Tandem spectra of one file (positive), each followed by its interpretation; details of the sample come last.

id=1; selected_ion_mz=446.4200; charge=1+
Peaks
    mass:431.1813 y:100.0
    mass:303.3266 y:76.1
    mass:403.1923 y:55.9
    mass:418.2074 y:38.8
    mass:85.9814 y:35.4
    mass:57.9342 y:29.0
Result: Unassigned. Elutes at 720 s.

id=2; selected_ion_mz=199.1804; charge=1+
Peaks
    mass:74.0970 y:100.0 label:C4H12N+
    mass:100.0759 y:28.1 label:C5H10NO+ loss of C6H13N
    mass:199.1803 y:22.2 label:C11H23N2O+ (precursor)
    mass:72.0449 y:6.8 label:C3H6NO+
    mass:83.0859 y:6.2 label:C6H11+
    mass:123.0925 y:2.3
    mass:94.0093 y:2.1
    mass:129.9257 y:2.1
Result: Likely formula C11H22N2O ([M+H]+, ion C11H23N2O+). Likely class: Organic carbonic acids and derivatives. Confidence 0.96. Elutes at 721 s.
Possible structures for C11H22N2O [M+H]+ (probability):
3-cyclohexyl-1,1-diethylurea, CCN(CC)C(=O)NC1CCCCC1, p=20%
other, p=80%

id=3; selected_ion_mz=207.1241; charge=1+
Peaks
    mass:165.1135 y:100.0 label:C8H13N4+ loss of C2H2O
    mass:148.0872 y:48.9 label:C8H10N3+ loss of C2H5NO
    mass:124.0872 y:41.7 label:C6H10N3+ loss of C4H5NO
    mass:83.0609 y:35.5 label:C4H7N2+
    mass:166.0977 y:34.8 label:C8H12N3O+ loss of C2H3N
    mass:207.1233 y:27.7 label:C10H15N4O+ (precursor)
    mass:84.0450 y:7.0 label:C4H6NO+
    mass:126.1049 y:5.4
    mass:114.9531 y:5.1
    mass:66.0345 y:4.9 label:C4H4N+
    mass:82.1003 y:4.7
    mass:104.0924 y:4.5
Result: Ion formula C10H15N4O+; adduct and structure open. Confidence 0.95. Elutes at 721 s.

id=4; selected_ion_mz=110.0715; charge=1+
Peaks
    mass:110.0715 y:100.0 label:C5H8N3+ (precursor)
    mass:69.0453 y:15.7 label:C3H5N2+ loss of C2H3N
    mass:68.0501 y:12.3 label:C4H6N+ loss of CH2N2
    mass:83.0608 y:3.7 label:C4H7N2+ loss of HCN
    mass:93.0451 y:3.4 label:C5H5N2+ loss of NH3
    mass:93.0702 y:2.2
    mass:95.0734 y:1.4
    mass:82.0657 y:1.4
    mass:108.0813 y:1.0
    mass:66.0344 y:0.9 label:C4H4N+ loss of CH4N2
    mass:87.0621 y:0.8
Result: Ion formula C5H8N3+; adduct and structure open. Confidence 1.00. Elutes at 722 s.

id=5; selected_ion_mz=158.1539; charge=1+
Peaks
    mass:158.1539 y:100.0 label:C9H20NO+ (precursor)
    mass:102.0917 y:51.3 label:C5H12NO+ loss of C4H8
    mass:57.0705 y:24.6 label:C4H9+
    mass:71.0861 y:6.8 label:C5H11+ loss of C4H9NO
    mass:85.1018 y:3.3 label:C6H13+ loss of C3H7NO
    mass:72.0815 y:2.9 label:C4H10N+ loss of C5H10O
    mass:113.0598 y:2.6
    mass:58.0657 y:1.8
    mass:116.1068 y:1.0
    mass:53.0026 y:0.8
    mass:75.8787 y:0.6
Result: Likely formula C9H19NO ([M+H]+, ion C9H20NO+). Confidence 0.95. Elutes at 722 s.

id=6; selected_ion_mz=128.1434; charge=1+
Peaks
    mass:58.0658 y:100.0 label:C3H8N+ loss of C5H10
    mass:128.1435 y:44.1 label:C8H18N+ (precursor)
    mass:83.0860 y:39.1 label:C6H11+ loss of C2H7N
    mass:72.0814 y:32.3 label:C4H10N+ loss of C4H8
    mass:55.0549 y:28.4 label:C4H7+ loss of C4H11N
    mass:57.0704 y:5.0 label:C4H9+ loss of C4H9N
    mass:86.0966 y:3.7
    mass:111.0917 y:3.4
    mass:85.0655 y:2.9
    mass:70.0655 y:2.7
    mass:58.0295 y:2.1
    mass:69.0704 y:1.8
    mass:54.9646 y:1.4
Result: Likely formula C8H17N ([M+H]+, ion C8H18N+). Likely class: Organonitrogen compounds. Confidence 0.91. Elutes at 723 s.
Possible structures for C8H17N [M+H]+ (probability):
N-ethylhex-2-en-1-amine, CCCC=CCNCC, p=10%
N,N,4-trimethylpent-3-en-1-amine, CC(C)=CCCN(C)C, p=8%
other, p=82%

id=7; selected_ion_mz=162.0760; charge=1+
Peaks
    mass:73.0290 y:100.0 label:C3H5O2+ loss of C3H7NO2
    mass:116.0708 y:33.1 label:C5H10NO2+ loss of CH2O2
    mass:70.0657 y:11.8 label:C4H8N+ loss of C2H4O4
    mass:121.0634 y:6.6
    mass:162.0760 y:5.2 label:C6H12NO4+ (precursor)
    mass:80.0370 y:2.6
    mass:144.0649 y:1.7
    mass:92.9950 y:1.7
Result: Ion formula C6H12NO4+; adduct and structure open. Confidence 0.99. Elutes at 723 s.

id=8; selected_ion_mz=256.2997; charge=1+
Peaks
    mass:256.2993 y:100.0 label:C17H38N+ (precursor)
    mass:57.0705 y:23.1 label:C4H9+
    mass:71.0861 y:22.4 label:C5H11+
    mass:144.1745 y:21.3 label:C9H22N+
    mass:72.0813 y:2.5 label:C4H10N+
    mass:100.1120 y:2.0 label:C6H14N+
    mass:144.1384 y:1.6
    mass:60.0450 y:1.5
    mass:212.2355 y:1.4
    mass:102.0916 y:1.4
    mass:184.2048 y:1.4
    mass:58.0656 y:1.1 label:C3H8N+
    mass:64.0735 y:1.1
    mass:178.9301 y:1.1
Result: Ion formula C17H38N+; adduct and structure open. Likely class: Organonitrogen compounds. Confidence 1.00. Elutes at 723 s.

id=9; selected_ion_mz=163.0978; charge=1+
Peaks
    mass:54.0345 y:100.0 label:C3H4N+
    mass:81.0453 y:54.2 label:C4H5N2+ loss of C4H6N2
    mass:122.0714 y:39.8 label:C6H8N3+ loss of C2H3N
    mass:163.0978 y:36.8 label:C8H11N4+ (precursor)
    mass:140.0818 y:11.6
    mass:136.0878 y:10.4 label:C7H10N3+ loss of HCN
    mass:82.0528 y:7.7
    mass:73.0287 y:6.7
    mass:123.0794 y:5.0
    mass:105.0334 y:4.9
    mass:95.0606 y:4.5 label:C5H7N2+ loss of C3H4N2
    mass:117.0743 y:3.1
    mass:74.0321 y:3.1
    mass:98.0714 y:3.1
    mass:121.0759 y:2.7
    mass:145.8348 y:2.7
    mass:149.1591 y:2.4
    mass:108.0559 y:2.1
Result: Ion formula C8H11N4+; adduct and structure open. Confidence 1.00. Elutes at 723 s.

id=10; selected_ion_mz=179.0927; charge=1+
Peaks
    mass:137.0822 y:100.0 label:C6H9N4+ loss of C2H2O
    mass:95.0608 y:29.0 label:C5H7N2+ loss of C3H4N2O
    mass:179.0929 y:10.7 label:C8H11N4O+ (precursor)
    mass:56.0137 y:7.4 label:C2H2NO+
    mass:110.0717 y:7.1 label:C5H8N3+ loss of C3H3NO
    mass:120.0558 y:6.0 label:C6H6N3+ loss of C2H5NO
    mass:68.0501 y:4.2 label:C4H6N+
    mass:145.1574 y:3.7
    mass:105.0948 y:3.4
Result: Ion formula C8H11N4O+; adduct and structure open. Confidence 1.00. Elutes at 724 s.

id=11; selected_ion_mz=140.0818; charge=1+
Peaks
    mass:98.0716 y:100.0 label:C4H8N3+ loss of C2H2O
    mass:122.0716 y:69.6 label:C6H8N3+ loss of H2O
    mass:140.0818 y:32.0 label:C6H10N3O+ (precursor)
    mass:58.0658 y:27.0 label:C3H8N+ loss of C3H2N2O
    mass:58.0295 y:17.6 label:C2H4NO+ loss of C4H6N2
    mass:116.9719 y:13.0
    mass:99.0557 y:9.9 label:C4H7N2O+ loss of C2H3N
    mass:98.0966 y:9.6
    mass:57.0454 y:8.0 label:C2H5N2+ loss of C4H5NO
    mass:71.0612 y:7.0 label:C3H7N2+ loss of C3H3NO
    mass:84.0814 y:6.2 label:C5H10N+ loss of CN2O
    mass:99.0923 y:5.8
    mass:95.0604 y:5.5 label:C5H7N2+ loss of CH3NO
    mass:57.0716 y:5.4
    mass:125.1313 y:5.1
    mass:81.0707 y:5.0
    mass:138.0024 y:4.6
Result: Likely formula C6H9N3O ([M+H]+, ion C6H10N3O+). Likely class: Organonitrogen compounds. Confidence 0.96. Elutes at 724 s.
Possible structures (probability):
N-(3-methyl-1H-imidazol-3-ium-5-yl)acetamide, CC(=O)Nc1c[n+](C)c[nH]1 as [M+H]+, p=7%
4-Amino-5-hydroxymethyl-2-methylpyrimidine, Cc1ncc(CO)c(=N)[nH]1 as [M+H]+, p=5%
other, p=88%

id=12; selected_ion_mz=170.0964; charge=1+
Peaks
    mass:170.0964 y:100.0 label:C12H12N+ (precursor)
    mass:92.0499 y:13.6 label:C6H6N+ loss of C6H6
    mass:93.0578 y:12.0 label:C6H7N+•
    mass:153.0702 y:1.2 label:C12H9+ loss of NH3
Result: Ion formula C12H12N+; adduct and structure open. Likely class: Benzene and substituted derivatives. Confidence 1.00. Elutes at 725 s.

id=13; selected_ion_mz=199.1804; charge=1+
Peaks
    mass:74.0970 y:100.0 label:C4H12N+
    mass:100.0760 y:31.3 label:C5H10NO+ loss of C6H13N
    mass:199.1806 y:22.7 label:C11H23N2O+ (precursor)
    mass:72.0450 y:6.8 label:C3H6NO+
    mass:83.0862 y:5.1 label:C6H11+
Result: Likely formula C11H22N2O ([M+H]+, ion C11H23N2O+). Likely class: Organic carbonic acids and derivatives. Confidence 0.96. Elutes at 726 s.
Possible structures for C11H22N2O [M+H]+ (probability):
3-cyclohexyl-1,1-diethylurea, CCN(CC)C(=O)NC1CCCCC1, p=20%
other, p=80%

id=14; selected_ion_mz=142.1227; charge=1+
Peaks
    mass:58.0658 y:100.0 label:C3H8N+ loss of C5H8O
    mass:142.1226 y:58.7 label:C8H16NO+ (precursor)
    mass:86.0970 y:43.8 label:C5H12N+ loss of C3H4O
    mass:60.0451 y:38.3 label:C2H6NO+ loss of C6H10
    mass:100.0760 y:34.6 label:C5H10NO+ loss of C3H6
    mass:83.0860 y:25.4 label:C6H11+ loss of C2H5NO
    mass:55.0549 y:17.9 label:C4H7+ loss of C4H9NO
    mass:69.0703 y:10.7 label:C5H9+ loss of C3H7NO
    mass:100.1124 y:8.8 label:C6H14N+ loss of C2H2O
    mass:57.0707 y:6.7 label:C4H9+ loss of C4H7NO
    mass:100.0507 y:6.2
    mass:59.0607 y:4.5
Result: Ion formula C8H16NO+; adduct and structure open. Confidence 0.99. Elutes at 726 s.
Possible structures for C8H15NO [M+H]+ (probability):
N-(2-methylpent-4-en-2-yl)acetamide, C=CCC(C)(C)NC(C)=O, p=14%
other, p=86%

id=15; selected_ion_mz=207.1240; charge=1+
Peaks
    mass:165.1134 y:100.0 label:C8H13N4+ loss of C2H2O
    mass:148.0869 y:41.7 label:C8H10N3+ loss of C2H5NO
    mass:124.0868 y:35.3 label:C6H10N3+ loss of C4H5NO
    mass:166.0977 y:34.8 label:C8H12N3O+ loss of C2H3N
    mass:83.0609 y:30.3 label:C4H7N2+
    mass:207.1239 y:26.6 label:C10H15N4O+ (precursor)
    mass:84.0448 y:10.7 label:C4H6NO+
    mass:100.0921 y:5.3
    mass:69.9645 y:5.3
Result: Ion formula C10H15N4O+; adduct and structure open. Confidence 1.00. Elutes at 727 s.

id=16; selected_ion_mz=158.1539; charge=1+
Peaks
    mass:158.1540 y:100.0 label:C9H20NO+ (precursor)
    mass:102.0917 y:50.6 label:C5H12NO+ loss of C4H8
    mass:57.0706 y:26.3 label:C4H9+
    mass:71.0862 y:6.4 label:C5H11+ loss of C4H9NO
    mass:85.1017 y:4.6 label:C6H13+ loss of C3H7NO
    mass:72.0814 y:2.6 label:C4H10N+ loss of C5H10O
    mass:58.0658 y:1.7
    mass:113.0598 y:1.7
    mass:74.0607 y:0.9
    mass:53.0030 y:0.9
    mass:116.1072 y:0.8
    mass:85.0964 y:0.7
    mass:77.9741 y:0.6
Result: Likely formula C9H19NO ([M+H]+, ion C9H20NO+). Confidence 0.95. Elutes at 728 s.

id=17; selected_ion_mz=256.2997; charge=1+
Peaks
    mass:256.2996 y:100.0 label:C17H38N+ (precursor)
    mass:57.0706 y:24.9 label:C4H9+
    mass:71.0862 y:23.7 label:C5H11+
    mass:144.1748 y:21.8 label:C9H22N+
    mass:72.0810 y:2.2 label:C4H10N+
    mass:212.2371 y:1.8 label:C14H30N+ loss of C3H8
    mass:100.1120 y:1.8 label:C6H14N+
    mass:212.9138 y:1.6
    mass:69.0704 y:1.5 label:C5H9+
    mass:88.0762 y:1.5
    mass:102.0920 y:1.3
Result: Ion formula C17H38N+; adduct and structure open. Likely class: Organonitrogen compounds. Confidence 1.00. Elutes at 728 s.

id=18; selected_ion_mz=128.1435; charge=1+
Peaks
    mass:58.0658 y:100.0 label:C3H8N+ loss of C5H10
    mass:83.0861 y:43.0 label:C6H11+ loss of C2H7N
    mass:128.1436 y:42.4 label:C8H18N+ (precursor)
    mass:72.0814 y:33.1 label:C4H10N+ loss of C4H8
    mass:55.0549 y:32.2 label:C4H7+ loss of C4H11N
    mass:57.0707 y:5.8 label:C4H9+ loss of C4H9N
    mass:86.0968 y:5.7 label:C5H12N+ loss of C3H6
    mass:58.0295 y:4.7
    mass:111.0921 y:3.9
    mass:85.0652 y:3.6
    mass:70.0656 y:3.2
    mass:86.0605 y:2.2
    mass:85.0403 y:1.6
    mass:69.0704 y:1.6
    mass:60.0451 y:1.5
Result: Likely formula C8H17N ([M+H]+, ion C8H18N+). Likely class: Organonitrogen compounds. Confidence 0.91. Elutes at 729 s.
Possible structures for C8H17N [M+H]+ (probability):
N-ethylhex-2-en-1-amine, CCCC=CCNCC, p=10%
N,N,4-trimethylpent-3-en-1-amine, CC(C)=CCCN(C)C, p=8%
other, p=82%

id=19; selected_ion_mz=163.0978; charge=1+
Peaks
    mass:54.0345 y:100.0 label:C3H4N+
    mass:81.0452 y:53.4 label:C4H5N2+ loss of C4H6N2
    mass:122.0714 y:37.3 label:C6H8N3+ loss of C2H3N
    mass:163.0981 y:25.7 label:C8H11N4+ (precursor)
    mass:140.0821 y:12.4
    mass:136.0871 y:10.5 label:C7H10N3+ loss of HCN
    mass:105.0339 y:7.6
    mass:82.0532 y:7.6
    mass:73.0291 y:6.8
    mass:74.0326 y:6.0
    mass:83.0916 y:3.5
    mass:79.9918 y:3.5
Result: Ion formula C8H11N4+; adduct and structure open. Confidence 1.00. Elutes at 729 s.

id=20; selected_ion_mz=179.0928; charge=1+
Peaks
    mass:137.0822 y:100.0 label:C6H9N4+ loss of C2H2O
    mass:95.0610 y:25.7 label:C5H7N2+ loss of C3H4N2O
    mass:179.0930 y:15.6 label:C8H11N4O+ (precursor)
    mass:56.0138 y:7.5 label:C2H2NO+
    mass:120.0558 y:5.8 label:C6H6N3+ loss of C2H5NO
    mass:97.0400 y:5.6 label:C4H5N2O+ loss of C4H6N2
    mass:68.0502 y:4.7 label:C4H6N+
    mass:164.0405 y:4.1
    mass:96.0559 y:3.8
    mass:59.0498 y:3.5
    mass:110.0716 y:3.5
    mass:147.0384 y:3.2
    mass:161.0818 y:3.2
Result: Ion formula C8H11N4O+; adduct and structure open. Confidence 1.00. Elutes at 730 s.

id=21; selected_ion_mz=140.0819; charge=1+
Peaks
    mass:98.0717 y:100.0 label:C4H8N3+ loss of C2H2O
    mass:122.0714 y:45.9 label:C6H8N3+ loss of H2O
    mass:140.0819 y:28.0 label:C6H10N3O+ (precursor)
    mass:58.0657 y:20.7 label:C3H8N+ loss of C3H2N2O
    mass:116.9720 y:14.8
    mass:58.0294 y:14.7 label:C2H4NO+ loss of C4H6N2
    mass:57.0454 y:10.8 label:C2H5N2+ loss of C4H5NO
    mass:99.0556 y:10.0 label:C4H7N2O+ loss of C2H3N
    mass:98.0966 y:6.9
    mass:82.0655 y:5.2 label:C5H8N+ loss of CH2N2O
    mass:95.0607 y:5.2 label:C5H7N2+ loss of CH3NO
    mass:84.0808 y:4.9 label:C5H10N+ loss of CN2O
    mass:97.0648 y:4.8
    mass:69.0341 y:4.5 label:C4H5O+ loss of C2H5N3
    mass:71.0609 y:4.2 label:C3H7N2+ loss of C3H3NO
    mass:115.0731 y:3.9
Result: Likely formula C6H9N3O ([M+H]+, ion C6H10N3O+). Likely class: Organonitrogen compounds. Confidence 0.97. Elutes at 730 s.
Possible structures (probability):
N-(3-methyl-1H-imidazol-3-ium-5-yl)acetamide, CC(=O)Nc1c[n+](C)c[nH]1 as [M+H]+, p=7%
4-Amino-5-hydroxymethyl-2-methylpyrimidine, Cc1ncc(CO)c(=N)[nH]1 as [M+H]+, p=5%
other, p=88%

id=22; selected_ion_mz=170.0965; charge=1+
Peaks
    mass:170.0964 y:100.0 label:C12H12N+ (precursor)
    mass:92.0500 y:14.1 label:C6H6N+ loss of C6H6
    mass:93.0578 y:12.2 label:C6H7N+•
    mass:153.0699 y:1.2 label:C12H9+ loss of NH3
    mass:114.1277 y:0.6
    mass:143.0853 y:0.5
Result: Ion formula C12H12N+; adduct and structure open. Likely class: Benzene and substituted derivatives. Confidence 1.00. Elutes at 731 s.

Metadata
Species: Synechococcus elongatus
MS platform: Q Exactive HF
Preparation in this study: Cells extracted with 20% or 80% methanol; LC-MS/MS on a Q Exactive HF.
Genotype: cutA deletion
Extract: 80% methanol
Strain: PCC 7942
Project: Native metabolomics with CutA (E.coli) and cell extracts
